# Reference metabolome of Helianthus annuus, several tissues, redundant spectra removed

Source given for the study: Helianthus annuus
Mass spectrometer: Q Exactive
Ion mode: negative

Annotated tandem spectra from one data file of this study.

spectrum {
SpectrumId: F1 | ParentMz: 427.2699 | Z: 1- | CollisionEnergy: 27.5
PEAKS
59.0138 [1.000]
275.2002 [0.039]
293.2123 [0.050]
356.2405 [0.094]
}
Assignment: Composition C23H39O7-; not identified further. Confidence 1.00.
Annotated peaks: 59.0138 C2H3O2- | 293.2123 C18H29O3-

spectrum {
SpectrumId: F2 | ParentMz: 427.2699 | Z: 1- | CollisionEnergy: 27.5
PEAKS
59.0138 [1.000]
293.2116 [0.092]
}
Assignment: Composition C23H39O7-; not identified further. Confidence 1.00.
Annotated peaks: 59.0138 C2H3O2-

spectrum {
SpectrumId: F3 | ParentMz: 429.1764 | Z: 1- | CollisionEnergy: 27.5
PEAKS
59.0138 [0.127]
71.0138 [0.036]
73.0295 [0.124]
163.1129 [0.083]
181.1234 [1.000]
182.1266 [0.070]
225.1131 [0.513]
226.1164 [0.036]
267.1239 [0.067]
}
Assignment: Likely formula C20H30O10 ([M-H]-, ion C20H29O10-). Confidence 0.97.
Annotated peaks: 59.0138 C2H3O2- | 73.0295 C3H5O2- | 163.1129 C11H15O- | 181.1234 C11H17O2- | 225.1131 C12H17O4- | 267.1239 C14H19O5-

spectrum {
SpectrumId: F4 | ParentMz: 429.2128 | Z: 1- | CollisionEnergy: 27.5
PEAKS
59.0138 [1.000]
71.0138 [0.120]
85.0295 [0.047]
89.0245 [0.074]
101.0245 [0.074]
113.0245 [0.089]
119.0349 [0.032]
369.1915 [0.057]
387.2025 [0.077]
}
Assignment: Likely formula C21H34O9 ([M-H]-, ion C21H33O9-). Confidence 0.99.
Annotated peaks: 59.0138 C2H3O2- | 71.0138 C3H3O2- | 85.0295 C4H5O2- | 89.0245 C3H5O3- | 101.0245 C4H5O3- | 113.0245 C5H5O3- | 387.2025 C19H31O8- (C2H2O lost)

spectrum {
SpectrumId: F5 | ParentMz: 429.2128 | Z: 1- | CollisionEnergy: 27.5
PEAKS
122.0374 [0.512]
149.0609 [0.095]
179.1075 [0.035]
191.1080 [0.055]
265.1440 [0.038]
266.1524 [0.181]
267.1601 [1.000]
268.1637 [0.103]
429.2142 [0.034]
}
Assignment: Likely formula C21H34O9 ([M-H]-, ion C21H33O9-). Class: Prenol lipids. Confidence 0.97.
Annotated peaks: 122.0374 C7H6O2-• | 149.0609 C9H9O2- | 191.1080 C12H15O2- | 266.1524 C15H22O4-• | 267.1601 C15H23O4- | 429.2142 precursor

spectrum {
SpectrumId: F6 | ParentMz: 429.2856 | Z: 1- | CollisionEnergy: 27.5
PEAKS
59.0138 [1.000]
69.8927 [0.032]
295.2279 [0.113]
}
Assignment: Composition C23H41O7-; not identified further. Confidence 0.99.
Annotated peaks: 59.0138 C2H3O2- | 295.2279 C18H31O3-

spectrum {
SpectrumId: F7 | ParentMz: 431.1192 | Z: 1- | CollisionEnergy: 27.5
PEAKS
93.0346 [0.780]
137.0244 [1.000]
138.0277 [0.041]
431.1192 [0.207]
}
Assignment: Likely formula C18H24O12 ([M-H]-, ion C18H23O12-). Confidence 0.99.
Annotated peaks: 93.0346 C6H5O- | 137.0244 C7H5O3- | 431.1192 precursor
Ranked candidates for C18H24O12 [M-H]-: O=C(OC1OC(COC2OCC(O)C(O)C2O)C(O)C(O)C1O)c1ccc(O)cc1 (in silico) (0.06) | O=C(O)c1ccc(OC2OC(COC3OCC(O)(CO)C3O)C(O)C(O)C2O)cc1 (0.04) | Apiosylglucosyl 4-hydroxybenzoate, O=C(OC1OC(COC2OCC(O)(CO)C2O)C(O)C(O)C1O)c1ccc(O)cc1 (0.04) | O=C(O)c1ccc(OC2OC(COC3OCC(O)C(O)C3O)C(O)C(O)C2O)cc1 (in silico) (0.03) | not listed (0.83)

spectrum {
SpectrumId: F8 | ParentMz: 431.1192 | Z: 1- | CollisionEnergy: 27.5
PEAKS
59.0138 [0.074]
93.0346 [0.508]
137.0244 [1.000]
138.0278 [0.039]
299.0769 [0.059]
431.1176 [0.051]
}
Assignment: Likely formula C18H24O12 ([M-H]-, ion C18H23O12-). Confidence 0.99.
Annotated peaks: 59.0138 C2H3O2- | 93.0346 C6H5O- | 137.0244 C7H5O3- | 431.1176 precursor
Ranked candidates for C18H24O12 [M-H]-: O=C(OC1OC(COC2OCC(O)C(O)C2O)C(O)C(O)C1O)c1ccc(O)cc1 (in silico) (0.06) | O=C(O)c1ccc(OC2OC(COC3OCC(O)(CO)C3O)C(O)C(O)C2O)cc1 (0.04) | Apiosylglucosyl 4-hydroxybenzoate, O=C(OC1OC(COC2OCC(O)(CO)C2O)C(O)C(O)C1O)c1ccc(O)cc1 (0.04) | O=C(O)c1ccc(OC2OC(COC3OCC(O)C(O)C3O)C(O)C(O)C2O)cc1 (in silico) (0.03) | not listed (0.83)
